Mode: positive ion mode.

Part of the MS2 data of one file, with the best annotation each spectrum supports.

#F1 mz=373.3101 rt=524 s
69.0706	334	C5H9+
74.0982	262
81.0705	702	C6H9+
93.0707	371	C7H9+
95.0496	474	C6H7O+
95.0861	609	C7H11+
107.0856	310	C8H11+
109.1017	470	C8H13+
119.0855	281	C9H11+
121.1015	326	C9H13+
123.1172	358	C9H15+
137.1314	270
149.1321	213	C11H17+
373.3115	999	C25H41O2+ (precursor)
-> Composition C25H41O2+; not identified further. Class: Prenol lipids. Estimated probability 0.99.

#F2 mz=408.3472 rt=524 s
81.0708	999	C6H9+
95.0859	974	C7H11+
99.0448	965	C5H7O2+
110.9506	578
111.8437	441
-> Composition C25H46NO3+; not identified further. Estimated probability 0.97.

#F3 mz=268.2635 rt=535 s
55.0551	252	C4H7+
57.0707	335	C4H9+
69.0706	509	C5H9+
81.0705	291	C6H9+
83.0861	466	C6H11+
95.0861	318	C7H11+
97.1017	477	C7H13+
114.0917	179	C6H12NO+
121.1012	195	C9H13+
135.1170	237	C10H15+
149.1327	187
233.2264	375	C17H29+
251.2371	273	C17H31O+
268.2633	999	C17H34NO+ (precursor)
-> Composition C17H34NO+; not identified further. Class: Fatty Acyls. Estimated probability 1.00.

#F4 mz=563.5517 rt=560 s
55.0551	93	C4H7+
57.0710	125	C4H9+
69.0708	235	C5H9+
81.0707	120	C6H9+
83.0863	204	C6H11+
93.0705	86	C7H9+
95.0861	111	C7H11+
97.1019	171	C7H13+
109.1017	98	C8H13+
121.1016	104	C9H13+
135.1169	137	C10H15+
247.2430	146	C18H31+
265.2533	122	C18H33O+
282.2795	999	C18H36NO+
-> Composition C36H71N2O2+; not identified further. Class: Fatty Acyls. Estimated probability 1.00.

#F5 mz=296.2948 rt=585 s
55.0551	155	C4H7+
57.0707	254	C4H9+
69.0706	359	C5H9+
81.0706	181	C6H9+
83.0861	346	C6H11+
95.0861	205	C7H11+
97.1016	309	C7H13+
111.1171	206	C8H15+
114.0917	137	C6H12NO+
121.1013	139	C9H13+
135.1170	148	C10H15+
261.2571	176
279.2682	243	C19H35O+
296.2946	999	C19H38NO+ (precursor)
-> Composition C19H38NO+; not identified further. Class: Fatty Acyls. Estimated probability 1.00.

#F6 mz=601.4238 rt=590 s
93.0705	226	C7H9+
107.0860	185	C8H11+
119.0858	369	C9H11+
121.1017	211	C9H13+
133.1015	234	C10H13+
145.1016	216	C11H13+
147.0805	174	C10H11O+
151.0744	172
157.1013	188	C12H13+
159.1165	230	C12H15+
165.0912	483	C10H13O2+
203.1432	211	C14H19O+
221.1537	999	C14H21O2+
601.4227	379	C40H57O4+ (precursor)
-> Composition C40H57O4+; not identified further. Class: Prenol lipids. Estimated probability 1.00.

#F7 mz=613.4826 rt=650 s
67.0549	575	C5H7+
79.0548	255	C6H7+
81.0705	797	C6H9+
93.0704	372	C7H9+
95.0861	695	C7H11+
105.0703	260	C8H9+
107.0859	323	C8H11+
109.1014	296	C8H13+
119.0859	302	C9H11+
121.1014	302	C9H13+
133.1011	284	C10H13+
145.1016	310	C11H13+
147.1167	224	C11H15+
613.4813	999	C39H65O5+ (precursor)
-> Composition C39H65O5+; not identified further. Class: Glycerolipids. Estimated probability 1.00.

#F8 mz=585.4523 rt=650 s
67.0550	300	C5H7+
81.0705	459	C6H9+
93.0704	283	C7H9+
95.0861	378	C7H11+
107.0860	257	C8H11+
109.1018	180	C8H13+
119.0859	228	C9H11+
121.1016	229	C9H13+
131.0856	173	C10H11+
133.1012	257	C10H13+
135.1168	186	C10H15+
145.1014	172	C11H13+
147.1166	215	C11H15+
585.4512	999	C37H61O5+ (precursor)
-> Composition C37H61O5+; not identified further. Estimated probability 0.97.

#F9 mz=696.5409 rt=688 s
67.0549	111	C5H7+
69.0705	66	C5H9+
79.0548	67	C6H7+
81.0705	98	C6H9+
93.0704	91	C7H9+
94.0657	110	C6H8N+
97.1015	54	C7H13+
119.0856	63	C9H11+
121.1013	82	C9H13+
250.2527	74	C17H32N+
262.2528	999	C18H32N+
280.2633	64	C18H34NO+
516.4785	178	C34H62NO2+
696.5346	85	C40H74NO8+ (precursor)
-> Composition C40H74NO8+; not identified further. Estimated probability 1.00.

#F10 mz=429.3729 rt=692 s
57.0708	53	C4H9+
71.0864	46	C5H11+
85.1018	22	C6H13+
149.0959	48	C10H13O+
163.1119	118	C11H15O+
165.0911	518	C10H13O2+
175.1120	31	C12H15O+
177.0911	48	C11H13O2+
191.1069	48	C12H15O2+
201.1268	28
205.1226	53	C13H17O2+
219.1389	29	C14H19O2+
411.3617	24
429.3730	999	C29H49O2+ (precursor)
-> Composition C29H49O2+; not identified further. Estimated probability 0.99.
